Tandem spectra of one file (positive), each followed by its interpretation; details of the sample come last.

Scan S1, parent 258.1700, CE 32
60.081 96 C3H10N+ (C10H14O4 lost)
69.070 20
85.028 999 C4H5O2+ (C9H19NO2 lost)
97.065 19
104.107 13
144.102 35
199.097 191 C10H15O4+ (C3H9N lost)
258.170 747 C13H24NO4+ precursor
Result: CAR 6:1, C13H23NO4, [M+H]+; acylcarnitine by its class-specific fragments. Retention time: 352 s.

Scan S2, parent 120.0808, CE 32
55.935 6
74.060 12
78.997 6
79.055 7
84.960 26
88.953 15
91.054 12 C7H7+ (CH3N lost)
93.013 7
93.070 58 C7H9+ (HCN lost)
103.054 207 C8H7+ (NH3 lost)
104.057 6
104.948 19
106.964 11
111.023 14
120.081 999 C8H10N+ precursor
Result: The ion is C8H10N+. Retention time: 374 s.

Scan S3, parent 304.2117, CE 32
55.055 16
57.034 10
60.081 88 C3H10N+
67.054 11
76.047 9
81.070 10
83.086 11
85.028 770 C4H5O2+
97.101 70 C7H13+
103.039 25
107.086 16
125.096 224 C8H13O+ (C7H17NO4 lost)
130.066 9
143.107 163 C8H15O2+ (C7H15NO3 lost)
144.102 35 C7H14NO2+ (C8H16O3 lost)
227.128 168 C12H19O4+ (C3H11NO lost)
304.212 999 C15H30NO5+ precursor
Result: acylcarnitine; CAR 8:0;O; C15H29NO5; [M+H]+. Only the carbons, unsaturation and extra oxygens of the chain are known. Retention time: 364 s.

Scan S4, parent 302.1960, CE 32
55.054 10
60.081 53 C3H10N+
70.065 8
79.054 8
81.070 315 C6H9+
85.029 136 C4H5O2+
95.086 8
99.081 536 C6H11O+
103.038 8
123.080 9
141.091 43 C8H13O2+ (C7H15NO3 lost)
144.103 31 C7H14NO2+ (C8H14O3 lost)
145.050 28 C6H9O4+ (C9H19NO lost)
159.096 42
170.058 10
197.891 7
213.113 11
243.123 99 C12H19O5+ (C3H9N lost)
285.123 15
302.196 999 C15H28NO5+ precursor
Result: The ion is C15H28NO5+. Retention time: 383 s.

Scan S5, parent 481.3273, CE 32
56.050 12
69.070 21
70.065 7
72.081 9
84.045 29 C4H6NO+
84.081 521 C5H10N+
86.097 99 C5H12N+
93.070 8
101.107 87 C5H13N2+
105.070 8
106.066 8
110.072 44
125.097 8
129.102 29 C6H13N2O+
131.087 6
145.102 8
159.117 11
176.144 12
186.126 8
201.125 16
204.140 19
222.149 46 C13H20NO2+
236.165 29 C14H22NO2+
290.209 14
292.189 7
307.240 9
316.225 10
334.238 61 C20H32NO3+ (C6H13NO3 lost)
352.249 119 C20H34NO4+ (C6H11NO2 lost)
419.328 12
420.310 28 C25H42NO4+ (CH3NO2 lost)
437.338 180 C25H45N2O4+ (CO2 lost)
446.295 6
463.318 65 C26H43N2O5+ (H2O lost)
464.308 21
481.328 999 C26H45N2O6+ precursor
Result: Tentative composition C26H45N2O6+. Retention time: 382 s.

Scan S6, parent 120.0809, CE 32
55.935 8
56.050 10 C3H6N+ (C5H4 lost)
58.943 10
60.970 5
74.060 18
75.945 6
78.023 5
78.997 8
84.960 26
88.953 24
91.054 19 C7H7+ (CH3N lost)
91.940 7
93.013 12
93.070 69 C7H9+ (HCN lost)
103.054 205 C8H7+ (NH3 lost)
104.948 32
106.964 22
111.023 21
120.081 999 C8H10N+ precursor
Result: The ion is C8H10N+. Likely class: Organonitrogen compounds. Retention time: 379 s.

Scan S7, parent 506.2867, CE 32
56.050 11
69.070 9
70.065 17
72.081 21
83.060 25 C4H7N2+
84.044 24
84.081 19
86.096 34 C5H12N+
93.044 13
95.061 35 C5H7N2+
95.975 8
110.072 598 C5H8N3+
112.087 22
120.081 20
129.102 13
141.068 9
156.047 18
156.077 457 C6H10N3O2+
156.099 12
167.086 9
185.097 18
201.126 21
242.818 8
297.185 11
311.147 14
315.197 14
460.276 11
488.275 12
506.287 999 C26H40N3O7+ precursor
Result: The ion is C26H40N3O7+. Retention time: 385 s.

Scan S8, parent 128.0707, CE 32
51.940 20
55.054 60 C4H7+ (C2H3NO2 lost)
57.045 90
70.064 36
72.043 19
82.065 999 C5H8N+ (CH2O2 lost)
84.044 24
84.080 36
86.059 68
96.936 42
100.076 202 C5H10NO+ (CO lost)
110.059 52 C6H8NO+ (H2O lost)
112.111 27
113.019 73
113.959 19
114.947 20
115.015 323
128.070 955 C6H10NO2+ precursor
Result: The ion is C6H10NO2+. Retention time: 363 s.
Chance of each structure: 2,3,4,5-tetrahydropyridine-2-carboxylic acid, O=C(O)C1CCCC=N1 as [M+H]+ (0.12) | O=C(O)C1CCC(O)CN1 as [M+H-H2O]+ (0.06) | Allysine, NC(CCCC=O)C(=O)O as [M+H-H2O]+ (0.04) | none of these (0.78)

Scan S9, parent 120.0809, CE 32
55.935 7
74.060 16
84.960 25
88.953 20
91.054 17 C7H7+ (CH3N lost)
93.013 10
93.070 66 C7H9+ (HCN lost)
97.008 6
103.054 203 C8H7+ (NH3 lost)
104.948 16
106.963 9
111.022 7
118.065 7
120.081 999 C8H10N+ precursor
Result: The ion is C8H10N+. Retention time: 361 s.

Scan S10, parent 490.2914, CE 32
56.050 42 C3H6N+
60.045 32
70.029 47 C3H4NO+
74.085 32
80.116 33
84.045 983 C4H6NO+
84.081 126 C5H10N+
85.048 50
86.096 999 C5H12N+
87.055 47 C3H7N2O+
87.100 47
88.040 85 C3H6NO2+
93.043 27
101.071 350 C4H9N2O+
110.072 513 C5H8N3+
129.067 83 C5H9N2O2+
129.103 184 C6H13N2O+
132.102 218 C6H14NO2+
141.103 46 C7H13N2O+
156.103 40 C8H14NO2+
158.094 71
165.068 27
183.111 32
186.087 35
201.124 470 C9H17N2O3+
202.128 53
216.195 38
229.120 90
245.188 41
251.151 35
260.059 29
343.162 32
414.199 42
428.292 45 C25H38N3O3+ (CH2O3 lost)
446.301 165 C25H40N3O4+ (CO2 lost)
490.298 87
Result: The ion is C26H40N3O6+. May be an in-source fragment. Retention time: 385 s.

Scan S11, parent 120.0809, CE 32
58.943 7
74.060 18
84.960 14
88.953 15
91.054 17 C7H7+ (CH3N lost)
93.012 6
93.070 57 C7H9+ (HCN lost)
103.054 198 C8H7+ (NH3 lost)
104.058 7
104.949 14
106.964 10
111.024 6
118.065 6
120.081 999 C8H10N+ precursor
Result: The ion is C8H10N+. Retention time: 369 s.

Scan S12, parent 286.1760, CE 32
70.065 111 C4H8N+
86.097 218 C5H12N+
99.044 661 C5H7O2+ (C8H17N3O2 lost)
116.071 999 C5H10NO2+ (C8H14N2O2 lost)
138.053 173
139.056 103
143.118 375 C7H15N2O+ (C6H9NO3 lost)
171.113 82 C8H15N2O2+ (C5H9NO2 lost)
188.068 504
189.071 823
197.118 141 C11H17O3+ (C2H7N3O lost)
Result: C13H24N3O4+; most likely C13H23N3O4 as [M+H]+. No structure assigned. Retention time: 362 s.
Chance of each structure for C13H23N3O4 [M+H]+: Gly-Ile-Pro, CCC(C)C(NC(=O)CN)C(=O)N1CCCC1C(=O)O (0.07) | Gly-Leu-Pro, CC(C)CC(NC(=O)CN)C(=O)N1CCCC1C(=O)O (0.06) | CC(C)CC(N)C(=O)NCC(=O)N1CCCC1C(=O)O (0.05) | none of these (0.82)

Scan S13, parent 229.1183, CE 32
70.066 12
73.028 21
86.096 727 C5H12N+ (C5H5NO4 lost)
88.039 127 C3H6NO2+ (C7H11NO2 lost)
98.023 31
100.039 43 C4H6NO2+ (C6H11NO2 lost)
113.108 22
116.071 149 C5H10NO2+ (C5H7NO2 lost)
138.091 64 C8H12NO+ (C2H5NO3 lost)
141.102 156 C7H13N2O+ (C3H4O3 lost)
142.086 16
156.102 175 C8H14NO2+ (C2H3NO2 lost)
183.113 103 C9H15N2O2+ (CH2O2 lost)
184.097 70 C9H14NO3+ (CH3NO lost)
201.123 999 C9H17N2O3+ (CO lost)
Result: The ion is C10H17N2O4+. Retention time: 366 s.
Chance of each structure: CC(C)CC1NC(=O)C(CC(=O)O)NC1=O as [M+H]+ (0.12) | Asp-Ile, CCC(C)C(NC(=O)C(N)CC(=O)O)C(=O)O as [M+H-H2O]+ (0.05) | aspartylleucine, CC(C)CC(NC(=O)C(N)CC(=O)O)C(=O)O as [M+H-H2O]+ (0.04) | none of these (0.79)

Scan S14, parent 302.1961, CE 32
55.055 12
60.081 66 C3H10N+
81.070 307 C6H9+
85.029 70 C4H5O2+
93.911 9
99.081 575 C6H11O+
123.083 8
141.091 21
144.101 24 C7H14NO2+ (C8H14O3 lost)
145.049 28 C6H9O4+ (C9H19NO lost)
159.101 26 C8H15O3+ (C7H13NO2 lost)
243.123 105 C12H19O5+ (C3H9N lost)
287.276 9
302.196 999 C15H28NO5+ precursor
Result: C15H28NO5+; most likely C15H27NO5 as [M+H]+. No structure assigned. Retention time: 379 s.
Chance of each structure for C15H27NO5 [M+H]+: CC1CCCC(CC(=O)OC(CC(=O)[O-])C[N+](C)(C)C)O1 (in silico) (0.12) | CCC1CCC(CC(=O)OC(CC(=O)[O-])C[N+](C)(C)C)O1 (in silico) (0.03) | none of these (0.85)

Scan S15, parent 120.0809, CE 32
55.935 6
56.050 5
74.060 17
84.960 19
88.953 13
91.054 18 C7H7+ (CH3N lost)
93.070 63 C7H9+ (HCN lost)
103.054 195 C8H7+ (NH3 lost)
104.948 21
106.963 13
111.023 13
120.081 999 C8H10N+ precursor
Result: The ion is C8H10N+. Retention time: 356 s.

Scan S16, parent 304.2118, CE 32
60.081 88 C3H10N+
67.054 9
76.048 11
76.057 11
85.028 803 C4H5O2+
97.101 45 C7H13+
107.086 10
125.096 130 C8H13O+ (C7H17NO4 lost)
143.107 36 C8H15O2+ (C7H15NO3 lost)
144.102 33 C7H14NO2+ (C8H16O3 lost)
227.128 288 C12H19O4+ (C3H11NO lost)
245.134 9
304.212 999 C15H30NO5+ precursor
Result: Level 3: CAR 8:0;O | C15H29NO5 | [M+H]+. Retention time: 353 s.

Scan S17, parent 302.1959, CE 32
55.055 8
60.081 59 C3H10N+
79.054 8
81.070 334 C6H9+
85.028 71 C4H5O2+
99.080 571 C6H11O+
141.091 18
144.102 26 C7H14NO2+ (C8H14O3 lost)
145.050 18
159.102 19
225.114 8
243.123 102 C12H19O5+ (C3H9N lost)
302.196 999 C15H28NO5+ precursor
Result: C15H28NO5+; most likely C15H27NO5 as [M+H]+. No structure assigned. Retention time: 374 s.
Chance of each structure for C15H27NO5 [M+H]+: CC1CCCC(CC(=O)OC(CC(=O)[O-])C[N+](C)(C)C)O1 (in silico) (0.12) | CCC1CCC(CC(=O)OC(CC(=O)[O-])C[N+](C)(C)C)O1 (in silico) (0.03) | none of these (0.85)

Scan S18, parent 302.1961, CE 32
60.081 55 C3H10N+
81.070 272 C6H9+
85.028 73 C4H5O2+
99.080 636 C6H11O+
141.091 34 C8H13O2+ (C7H15NO3 lost)
144.102 25
145.049 42 C6H9O4+ (C9H19NO lost)
159.102 33 C8H15O3+ (C7H13NO2 lost)
243.123 113 C12H19O5+ (C3H9N lost)
302.196 999 C15H28NO5+ precursor
Result: The ion is C15H28NO5+. Retention time: 365 s.

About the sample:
Organism or sample type: Homo sapiens
Instrument: Thermo Q Exactive HF-X Orbitrap
Sample: clinical group: normal semen quality; material: seminal plasma; birth outcome: Not-live birth; seminal quality: NSQ; chromatography: Reversed phase; Acquity UPLC HSS T3 C18 (100 x 2.1mm, 1.8um)
Title: Sperm Environmental Epigenetics and Development Study (SEEDS)
Repository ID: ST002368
